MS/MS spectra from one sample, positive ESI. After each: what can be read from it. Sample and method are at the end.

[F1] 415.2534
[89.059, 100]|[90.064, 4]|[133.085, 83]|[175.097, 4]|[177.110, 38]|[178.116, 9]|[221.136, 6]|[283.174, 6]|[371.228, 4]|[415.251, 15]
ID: Neutral formula C18H38O10 ([M+H]+); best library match Nonaethylene glycol, SMILES C(CO)OCCOCCOCCOCCOCCOCCOCCOCCO. Belongs to Organic oxygen compounds / Organooxygen compounds. Observed at 0.5 min.
Assigned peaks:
- 415.251: C18H39O10+ (precursor)
- 283.174: C12H27O7+ (*OCCOCCOCCOCCOCCOCCO)
- 221.136: C10H21O5+ (*CCOCCOCCOCCOCCO)
- 177.110: C8H17O4+ (*CCOCCOCCOCCO)
- 133.085: C6H13O3+ (*CCOCCOCCO)
- 89.059: C4H9O2+ (*CCOCCO)

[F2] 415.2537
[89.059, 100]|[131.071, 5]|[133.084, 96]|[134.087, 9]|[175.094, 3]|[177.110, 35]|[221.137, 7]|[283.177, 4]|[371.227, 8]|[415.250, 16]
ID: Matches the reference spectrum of Nonaethylene glycol. Formula C18H38O10, ion [M+H]+, structure OCCOCCOCCOCCOCCOCCOCCOCCOCCO. (Organooxygen compounds). Observed at 0.5 min.
Assigned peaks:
- 415.250: C18H39O10+ (precursor)
- 371.227: C16H35O9+ loss of C2H4O
- 221.137: C10H21O5+ (*CCOCCOCCOCCOCCO)
- 177.110: C8H17O4+ (*CCOCCOCCOCCO)
- 133.084: C6H13O3+ (*CCOCCOCCO)
- 89.059: C4H9O2+ (*CCOCCO)

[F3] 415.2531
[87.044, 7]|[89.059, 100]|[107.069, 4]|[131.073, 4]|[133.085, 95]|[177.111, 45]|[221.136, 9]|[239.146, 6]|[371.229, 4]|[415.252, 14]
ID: Putatively Nonaethylene glycol (C18H38O10, [M+H]+): OCCOCCOCCOCCOCCOCCOCCOCCOCCO. (Organooxygen compounds). Observed at 0.6 min.
Assigned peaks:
- 415.252: C18H39O10+ (precursor)
- 239.146: C10H23O6+ (*OCCOCCOCCOCCOCCO)
- 221.136: C10H21O5+ (*CCOCCOCCOCCOCCO)
- 177.111: C8H17O4+ (*CCOCCOCCOCCO)
- 133.085: C6H13O3+ (*CCOCCOCCO)
- 107.069: C4H11O3+ (*OCCOCCO)
- 89.059: C4H9O2+ (*CCOCCO)
- 87.044: C4H7O2+

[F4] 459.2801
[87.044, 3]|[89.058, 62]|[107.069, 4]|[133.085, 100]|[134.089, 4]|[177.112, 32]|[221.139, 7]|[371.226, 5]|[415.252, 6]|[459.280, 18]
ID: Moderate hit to decaethylene glycol, O(CCOCCOCCOCCOCCO)CCOCCOCCOCCOCCO; C20H42O11 as [M+H]+. The formula is firmer than the structure. Compound class: Organooxygen compounds. Observed at 0.6 min.
Assigned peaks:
- 459.280: C20H43O11+ (precursor)
- 415.252: C18H39O10+ loss of C2H4O
- 371.226: C16H35O9+ loss of C4H8O2
- 177.112: C8H17O4+
- 133.085: C6H13O3+
- 107.069: C4H11O3+
- 89.058: C4H9O2+
- 87.044: C4H7O2+

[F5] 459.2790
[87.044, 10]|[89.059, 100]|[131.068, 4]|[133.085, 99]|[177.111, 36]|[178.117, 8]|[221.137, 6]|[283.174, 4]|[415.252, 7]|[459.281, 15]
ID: Level 3: C20H42O11 | [M+H]+ | decaethylene glycol or isomer | OCCOCCOCCOCCOCCOCCOCCOCCOCCOCCO. Compound class: Organic oxygen compounds / Organooxygen compounds. Observed at 0.6 min.
Assigned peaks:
- 459.281: C20H43O11+ (precursor)
- 415.252: C18H39O10+ loss of C2H4O
- 283.174: C12H27O7+
- 221.137: C10H21O5+
- 177.111: C8H17O4+
- 133.085: C6H13O3+
- 131.068: C6H11O3+
- 89.059: C4H9O2+
- 87.044: C4H7O2+

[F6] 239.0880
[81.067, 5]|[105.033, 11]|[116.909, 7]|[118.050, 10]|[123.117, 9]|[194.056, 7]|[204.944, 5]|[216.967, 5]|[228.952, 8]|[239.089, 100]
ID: Unknown. Observed at 0.7 min.

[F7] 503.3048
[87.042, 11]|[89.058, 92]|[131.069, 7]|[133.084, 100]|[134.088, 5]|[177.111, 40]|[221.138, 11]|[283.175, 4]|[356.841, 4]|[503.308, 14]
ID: [M+H]+ of undecaethylene glycol (C22H46O12); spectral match. OCCOCCOCCOCCOCCOCCOCCOCCOCCOCCOCCO A positional isomer or stereoisomer could give the same spectrum. Belongs to Organooxygen compounds. Observed at 0.9 min.
Assigned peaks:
- 503.308: C22H47O12+ (precursor)
- 283.175: C12H27O7+ (*OCCOCCOCCOCCOCCOCCO)
- 221.138: C10H21O5+ (*CCOCCOCCOCCOCCO)
- 177.111: C8H17O4+ (*CCOCCOCCOCCO)
- 133.084: C6H13O3+ (*CCOCCOCCO)
- 131.069: C6H11O3+
- 89.058: C4H9O2+ (*CCOCCO)

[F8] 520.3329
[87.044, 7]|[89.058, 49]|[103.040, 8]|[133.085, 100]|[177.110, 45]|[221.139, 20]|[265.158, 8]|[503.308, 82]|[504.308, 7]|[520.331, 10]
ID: The ion is C22H50NO12+. Class: Organooxygen compounds. Observed at 0.9 min.
Assigned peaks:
- 520.331: C22H50NO12+ (precursor)
- 265.158: C19H21O+
- 221.139: C13H19NO2+•
- 177.110: C8H17O4+
- 133.085: C6H13O3+
- 89.058: C4H9O2+
- 87.044: C4H7O2+

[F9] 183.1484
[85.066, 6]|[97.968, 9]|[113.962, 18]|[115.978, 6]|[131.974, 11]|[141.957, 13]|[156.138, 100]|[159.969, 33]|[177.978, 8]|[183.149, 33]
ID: Ion C10H19N2O+, likely [M+H]+ of C10H18N2O; structure open. Observed at 1.3 min.
Assigned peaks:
- 183.149: C10H19N2O+ (precursor)
- 156.138: C9H18NO+ loss of HCN

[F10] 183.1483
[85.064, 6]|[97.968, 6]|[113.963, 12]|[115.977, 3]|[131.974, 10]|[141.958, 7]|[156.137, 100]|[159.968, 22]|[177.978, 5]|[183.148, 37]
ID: Ion C10H19N2O+, likely [M+H]+ of C10H18N2O; structure open. Observed at 1.3 min.
Assigned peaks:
- 183.148: C10H19N2O+ (precursor)
- 156.137: C9H18NO+ loss of HCN
- 85.064: C5H9O+ loss of C5H10N2

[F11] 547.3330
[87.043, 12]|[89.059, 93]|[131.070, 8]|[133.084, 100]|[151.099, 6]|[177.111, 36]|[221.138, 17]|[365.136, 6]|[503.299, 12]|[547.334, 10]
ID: The ion is C24H51O13+. Class: Organooxygen compounds. Observed at 1.4 min.
Assigned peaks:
- 547.334: C24H51O13+ (precursor)
- 503.299: C22H47O12+ loss of C2H4O
- 221.138: C10H21O5+
- 177.111: C8H17O4+
- 133.084: C6H13O3+
- 131.070: C6H11O3+
- 89.059: C4H9O2+
- 87.043: C4H7O2+

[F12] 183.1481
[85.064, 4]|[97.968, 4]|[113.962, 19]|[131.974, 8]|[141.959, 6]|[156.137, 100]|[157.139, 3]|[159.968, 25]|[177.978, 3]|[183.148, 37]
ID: Ion C10H19N2O+, likely [M+H]+ of C10H18N2O; structure open. Observed at 1.6 min.
Assigned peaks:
- 183.148: C10H19N2O+ (precursor)
- 156.137: C9H18NO+ loss of HCN

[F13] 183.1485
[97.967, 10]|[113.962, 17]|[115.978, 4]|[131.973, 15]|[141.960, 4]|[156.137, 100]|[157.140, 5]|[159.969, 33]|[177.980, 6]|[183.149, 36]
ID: Ion C10H19N2O+, likely [M+H]+ of C10H18N2O; structure open. Observed at 1.6 min.
Assigned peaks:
- 183.149: C10H19N2O+ (precursor)
- 156.137: C9H18NO+ loss of HCN

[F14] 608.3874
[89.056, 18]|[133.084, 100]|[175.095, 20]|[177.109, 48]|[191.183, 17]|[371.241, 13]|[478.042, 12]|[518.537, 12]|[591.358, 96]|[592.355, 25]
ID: C26H54O14, seen as [M+NH4]+; assigned to HO-PEG13-OH, OCCOCCOCCOCCOCCOCCOCCOCCOCCOCCOCCOCCOCCO. Class: Organooxygen compounds. Observed at 1.7 min.
Assigned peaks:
- 591.358: C26H55O14+ loss of NH3
- 175.095: C8H15O4+
- 133.084: C6H13O3+ (*CCOCCOCCO)
Chance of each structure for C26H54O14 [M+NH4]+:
- HO-PEG13-OH, OCCOCCOCCOCCOCCOCCOCCOCCOCCOCCOCCOCCOCCO: 0.92
- other: 0.08

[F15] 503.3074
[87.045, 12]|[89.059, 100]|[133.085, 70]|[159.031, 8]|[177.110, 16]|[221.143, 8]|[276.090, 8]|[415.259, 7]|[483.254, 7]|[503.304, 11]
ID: The ion is C22H47O12+. Class: Organooxygen compounds. May be an in-source fragment. Observed at 2.0 min.
Assigned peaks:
- 503.304: C22H47O12+ (precursor)
- 177.110: C8H17O4+
- 133.085: C6H13O3+
- 89.059: C4H9O2+

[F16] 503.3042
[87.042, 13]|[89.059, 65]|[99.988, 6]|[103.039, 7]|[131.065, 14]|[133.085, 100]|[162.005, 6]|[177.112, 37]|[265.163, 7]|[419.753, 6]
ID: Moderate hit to undecaethylene glycol, OCCOCCOCCOCCOCCOCCOCCOCCOCCOCCOCCO; C22H46O12 as [M+H]+. The formula is firmer than the structure. (Organic oxygen compounds / Organooxygen compounds). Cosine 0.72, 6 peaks. Observed at 2.1 min.
Assigned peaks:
- 265.163: C12H25O6+
- 177.112: C8H17O4+
- 133.085: C6H13O3+
- 89.059: C4H9O2+
- 87.042: C4H7O2+

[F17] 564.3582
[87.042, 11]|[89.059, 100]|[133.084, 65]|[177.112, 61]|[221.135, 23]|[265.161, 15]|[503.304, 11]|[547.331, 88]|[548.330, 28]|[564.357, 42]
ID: Level 3: C24H50O13 | [M+NH4]+ | dodecaethylene glycol or isomer | OCCOCCOCCOCCOCCOCCOCCOCCOCCOCCOCCOCCO. Compound class: Organic oxygen compounds / Organooxygen compounds. Observed at 2.2 min.
Assigned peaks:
- 564.357: C24H54NO13+ (precursor)
- 547.331: C24H51O13+ loss of NH3
- 503.304: C22H47O12+ loss of C2H7NO
- 265.161: C12H25O6+
- 177.112: C8H17O4+
- 133.084: C6H13O3+
- 89.059: C4H9O2+

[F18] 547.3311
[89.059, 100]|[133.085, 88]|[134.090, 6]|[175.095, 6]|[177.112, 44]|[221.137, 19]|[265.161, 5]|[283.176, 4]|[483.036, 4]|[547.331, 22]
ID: The ion is C24H51O13+. Class: Organooxygen compounds. Observed at 2.3 min.
Assigned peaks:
- 547.331: C24H51O13+ (precursor)
- 265.161: C12H25O6+
- 221.137: C10H21O5+
- 177.112: C8H17O4+
- 175.095: C8H15O4+
- 133.085: C6H13O3+
- 89.059: C4H9O2+

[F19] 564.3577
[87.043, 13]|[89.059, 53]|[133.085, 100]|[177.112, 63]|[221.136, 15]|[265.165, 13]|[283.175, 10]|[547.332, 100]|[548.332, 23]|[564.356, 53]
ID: Tentative: dodecaethylene glycol (C24H50O13, [M+NH4]+), OCCOCCOCCOCCOCCOCCOCCOCCOCCOCCOCCOCCO, or a close isomer. (Organic oxygen compounds > Organooxygen compounds). Observed at 2.3 min.
Assigned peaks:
- 564.356: C24H54NO13+ (precursor)
- 547.332: C24H51O13+ loss of NH3
- 265.165: C15H23NO3+•
- 221.136: C10H21O5+
- 177.112: C8H17O4+
- 133.085: C6H13O3+
- 89.059: C4H9O2+
- 87.043: C4H7O2+

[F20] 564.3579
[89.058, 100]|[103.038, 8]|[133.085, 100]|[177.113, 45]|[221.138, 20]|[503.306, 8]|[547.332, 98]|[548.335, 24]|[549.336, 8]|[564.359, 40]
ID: The ion is C24H54NO13+. Class: Organooxygen compounds. Observed at 2.3 min.
Assigned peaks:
- 564.359: C24H54NO13+ (precursor)
- 221.138: C10H21O5+
- 177.113: C11H15NO+•
- 133.085: C6H13O3+
- 103.038: C4H7O3+
- 89.058: C4H9O2+

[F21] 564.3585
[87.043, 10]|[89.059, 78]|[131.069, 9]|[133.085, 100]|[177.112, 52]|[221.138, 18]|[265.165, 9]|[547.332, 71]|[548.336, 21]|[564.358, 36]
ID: Tentative: dodecaethylene glycol (C24H50O13, [M+NH4]+), OCCOCCOCCOCCOCCOCCOCCOCCOCCOCCOCCOCCO, or a close isomer. Class: Organic oxygen compounds / Organooxygen compounds. Observed at 2.3 min.
Assigned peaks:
- 564.358: C24H54NO13+ (precursor)
- 547.332: C24H51O13+ loss of NH3
- 221.138: C10H21O5+
- 177.112: C8H17O4+
- 133.085: C6H13O3+
- 131.069: C6H11O3+
- 89.059: C4H9O2+
- 87.043: C4H7O2+

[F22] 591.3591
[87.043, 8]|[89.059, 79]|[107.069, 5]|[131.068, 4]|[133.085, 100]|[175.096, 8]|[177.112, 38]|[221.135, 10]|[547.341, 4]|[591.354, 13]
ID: Formula C26H54O14, ion [M+H]+. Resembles HO-PEG13-OH (OCCOCCOCCOCCOCCOCCOCCOCCOCCOCCOCCOCCOCCO) but not peak for peak; possibly an isomer. Observed at 2.3 min.
Assigned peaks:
- 591.354: C26H55O14+ (precursor)
- 221.135: C10H21O5+
- 177.112: C8H17O4+
- 175.096: C8H15O4+
- 133.085: C6H13O3+
- 131.068: C6H11O3+
- 89.059: C4H9O2+
- 87.043: C4H7O2+

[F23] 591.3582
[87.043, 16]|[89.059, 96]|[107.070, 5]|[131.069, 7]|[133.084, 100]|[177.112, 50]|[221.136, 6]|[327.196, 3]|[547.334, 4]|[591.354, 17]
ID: Level 3: C26H54O14 | [M+H]+ | HO-PEG13-OH or isomer | OCCOCCOCCOCCOCCOCCOCCOCCOCCOCCOCCOCCOCCO. Observed at 2.4 min.
Assigned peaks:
- 591.354: C26H55O14+ (precursor)
- 221.136: C10H21O5+
- 177.112: C8H17O4+
- 133.084: C6H13O3+
- 131.069: C6H11O3+
- 89.059: C4H9O2+
- 87.043: C4H7O2+

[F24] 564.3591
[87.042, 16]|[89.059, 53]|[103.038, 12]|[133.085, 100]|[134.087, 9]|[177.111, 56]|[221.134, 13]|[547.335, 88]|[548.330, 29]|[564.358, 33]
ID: C24H50O13, seen as [M+NH4]+; assigned to dodecaethylene glycol, OCCOCCOCCOCCOCCOCCOCCOCCOCCOCCOCCOCCO. Class: Organooxygen compounds. Observed at 2.4 min.
Assigned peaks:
- 564.358: C24H54NO13+ (precursor)
- 177.111: C8H17O4+ (*CCOCCOCCOCCO)
- 133.085: C6H13O3+ (*CCOCCOCCO)
- 103.038: C4H7O3+
- 89.059: C4H9O2+ (*CCOCCO)
- 87.042: C4H7O2+
Chance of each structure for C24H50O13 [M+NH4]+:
- dodecaethylene glycol, OCCOCCOCCOCCOCCOCCOCCOCCOCCOCCOCCOCCO: 0.96
- other: 0.04

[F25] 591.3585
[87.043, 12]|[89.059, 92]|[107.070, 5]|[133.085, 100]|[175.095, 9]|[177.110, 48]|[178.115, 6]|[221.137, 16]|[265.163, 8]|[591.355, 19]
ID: Tentative: HO-PEG13-OH (C26H54O14, [M+H]+), OCCOCCOCCOCCOCCOCCOCCOCCOCCOCCOCCOCCOCCO, or a close isomer. Observed at 2.4 min.
Assigned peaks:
- 591.355: C26H55O14+ (precursor)
- 265.163: C12H25O6+
- 221.137: C10H21O5+
- 177.110: C8H17O4+
- 175.095: C8H15O4+
- 133.085: C6H13O3+
- 89.059: C4H9O2+
- 87.043: C4H7O2+

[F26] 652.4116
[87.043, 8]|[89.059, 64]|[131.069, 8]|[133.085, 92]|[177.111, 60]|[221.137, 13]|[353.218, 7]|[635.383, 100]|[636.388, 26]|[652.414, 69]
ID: Best formula C28H58O15 as [M+NH4]+; not identified further. Observed at 2.4 min.
Assigned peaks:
- 652.414: C28H62NO15+ (precursor)
- 635.383: C28H59O15+ loss of NH3
- 221.137: C10H21O5+
- 177.111: C8H17O4+
- 133.085: C6H13O3+
- 131.069: C6H11O3+
- 89.059: C4H9O2+
- 87.043: C4H7O2+

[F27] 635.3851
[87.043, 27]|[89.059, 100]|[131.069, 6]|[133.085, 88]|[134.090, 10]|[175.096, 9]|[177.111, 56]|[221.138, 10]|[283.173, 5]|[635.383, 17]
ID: The ion is C28H59O15+. Class: Organooxygen compounds. Observed at 2.4 min.
Assigned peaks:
- 635.383: C28H59O15+ (precursor)
- 283.173: C12H27O7+
- 177.111: C8H17O4+
- 175.096: C8H15O4+
- 133.085: C6H13O3+
- 131.069: C6H11O3+
- 89.059: C4H9O2+
- 87.043: C4H7O2+

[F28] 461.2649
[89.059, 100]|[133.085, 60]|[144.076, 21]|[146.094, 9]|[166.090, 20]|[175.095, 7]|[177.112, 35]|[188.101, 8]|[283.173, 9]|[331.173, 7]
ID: Unknown. Observed at 2.5 min.

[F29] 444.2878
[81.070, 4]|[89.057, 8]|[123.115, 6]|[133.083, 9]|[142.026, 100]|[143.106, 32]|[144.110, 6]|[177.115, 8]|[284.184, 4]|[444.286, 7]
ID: No annotation. Observed at 2.9 min.

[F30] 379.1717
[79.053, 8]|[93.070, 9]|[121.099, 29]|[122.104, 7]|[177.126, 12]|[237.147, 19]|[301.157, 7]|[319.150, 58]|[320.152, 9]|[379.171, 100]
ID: Ion C18H28NaO7+, likely [M+Na]+ of C18H28O7; structure open. Class: Carboxylic acids and derivatives. Observed at 3.1 min.
Assigned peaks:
- 379.171: C18H28NaO7+ (precursor)
- 319.150: C16H24NaO5+ loss of C2H4O2
- 237.147: C14H21O3+
- 177.126: C12H17O+
- 121.099: C9H13+
- 93.070: C7H9+
- 79.053: C6H7+

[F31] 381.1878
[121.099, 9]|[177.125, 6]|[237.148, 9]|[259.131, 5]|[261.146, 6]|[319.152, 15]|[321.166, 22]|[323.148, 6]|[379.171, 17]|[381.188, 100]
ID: Ion C18H30NaO7+, likely [M+Na]+ of C18H30O7; structure open. Observed at 3.1 min.
Assigned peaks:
- 381.188: C18H30NaO7+ (precursor)
- 321.166: C16H26NaO5+ loss of C2H4O2
- 261.146: C16H21O3+
- 259.131: C16H19O3+
- 237.148: C14H21O3+
- 177.125: C10H18NaO+
- 121.099: C9H13+
Chance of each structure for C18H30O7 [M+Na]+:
- 2-[6-(2,4-diacetyloxybutyl)-3-methyloxan-2-yl]ethyl acetate, CC(=O)OCCC(CC1CCC(C)C(CCOC(C)=O)O1)OC(C)=O: 0.16
- other: 0.84

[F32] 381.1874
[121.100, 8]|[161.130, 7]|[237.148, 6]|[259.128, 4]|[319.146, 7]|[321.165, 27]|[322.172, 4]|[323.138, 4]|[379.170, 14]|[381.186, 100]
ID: Ion C18H30NaO7+, likely [M+Na]+ of C18H30O7; structure open. Observed at 3.2 min.
Assigned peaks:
- 381.186: C18H30NaO7+ (precursor)
- 321.165: C16H26NaO5+ loss of C2H4O2
- 259.128: C14H20NaO3+
- 237.148: C14H21O3+
- 161.130: C12H17+
- 121.100: C9H13+
Chance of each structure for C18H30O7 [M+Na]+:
- 2-[6-(2,4-diacetyloxybutyl)-3-methyloxan-2-yl]ethyl acetate, CC(=O)OCCC(CC1CCC(C)C(CCOC(C)=O)O1)OC(C)=O: 0.16
- other: 0.84

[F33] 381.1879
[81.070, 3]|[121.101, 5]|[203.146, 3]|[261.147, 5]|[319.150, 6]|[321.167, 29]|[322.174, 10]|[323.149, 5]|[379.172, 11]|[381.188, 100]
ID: Ion C18H30NaO7+, likely [M+Na]+ of C18H30O7; structure open. Observed at 3.2 min.
Assigned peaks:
- 381.188: C18H30NaO7+ (precursor)
- 261.147: C16H21O3+
- 121.101: C9H13+
Chance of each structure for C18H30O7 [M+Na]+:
- 2-[6-(2,4-diacetyloxybutyl)-3-methyloxan-2-yl]ethyl acetate, CC(=O)OCCC(CC1CCC(C)C(CCOC(C)=O)O1)OC(C)=O: 0.15
- other: 0.85

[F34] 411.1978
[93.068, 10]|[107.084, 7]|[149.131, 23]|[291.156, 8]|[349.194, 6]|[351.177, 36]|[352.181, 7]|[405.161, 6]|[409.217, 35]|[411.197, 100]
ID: Ion C19H32NaO8+, likely [M+Na]+ of C19H32O8; structure open. Class: Carboxylic acids and derivatives. Observed at 3.5 min.
Assigned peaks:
- 411.197: C19H32NaO8+ (precursor)
- 349.194: C18H30NaO5+ loss of CH2O3
- 149.131: C11H17+
- 107.084: C8H11+
- 93.068: C7H9+

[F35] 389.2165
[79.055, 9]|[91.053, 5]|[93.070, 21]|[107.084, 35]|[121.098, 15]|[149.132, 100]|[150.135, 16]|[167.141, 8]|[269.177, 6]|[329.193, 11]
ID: Ion C19H33O8+, likely [M+H]+ of C19H32O8; structure open. Class: Carboxylic acids and derivatives. Observed at 3.5 min.
Assigned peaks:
- 329.193: C17H29O6+ loss of C2H4O2
- 167.141: C11H19O+
- 149.132: C11H17+
- 107.084: C8H11+
- 93.070: C7H9+
- 91.053: C7H7+

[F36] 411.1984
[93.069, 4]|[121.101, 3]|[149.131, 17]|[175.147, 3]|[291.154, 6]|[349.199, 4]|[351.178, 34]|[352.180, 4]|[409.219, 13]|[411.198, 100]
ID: Ion C19H32NaO8+, likely [M+Na]+ of C19H32O8; structure open. Class: Carboxylic acids and derivatives. Observed at 3.5 min.
Assigned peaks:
- 411.198: C19H32NaO8+ (precursor)
- 351.178: C19H27O6+ loss of H5NaO2
- 291.154: C15H24NaO4+
- 175.147: C13H19+
- 149.131: C11H17+
- 121.101: C9H13+
- 93.069: C7H9+

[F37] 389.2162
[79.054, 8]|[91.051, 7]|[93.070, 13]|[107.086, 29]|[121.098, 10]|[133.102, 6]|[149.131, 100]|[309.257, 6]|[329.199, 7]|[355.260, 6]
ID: Ion C19H33O8+, likely [M+H]+ of C19H32O8; structure open. Class: Carboxylic acids and derivatives. Observed at 3.5 min.
Assigned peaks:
- 149.131: C11H17+
- 107.086: C8H11+
- 93.070: C7H9+
- 79.054: C6H7+

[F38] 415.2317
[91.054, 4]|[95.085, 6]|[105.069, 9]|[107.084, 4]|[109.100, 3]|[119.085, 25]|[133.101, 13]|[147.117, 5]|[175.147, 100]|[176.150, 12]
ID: Ion C21H35O8+, likely [M+H]+ of C21H34O8; structure open. Observed at 3.6 min.
Assigned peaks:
- 175.147: C13H19+
- 133.101: C10H13+
- 119.085: C9H11+
- 107.084: C8H11+
- 105.069: C8H9+
- 95.085: C7H11+
Chance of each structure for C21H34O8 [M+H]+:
- CC(=O)OC(C)C=CC1=C(C)CC(OC2OC(CO)C(O)C(O)C2O)CC1(C)C (in silico): 0.11
- other: 0.89

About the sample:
Sample origin: Homo sapiens
Instrument: maXis
Extract: 90% ethanol
Material: feces (swab extract)
Title: AMG 500 09202016
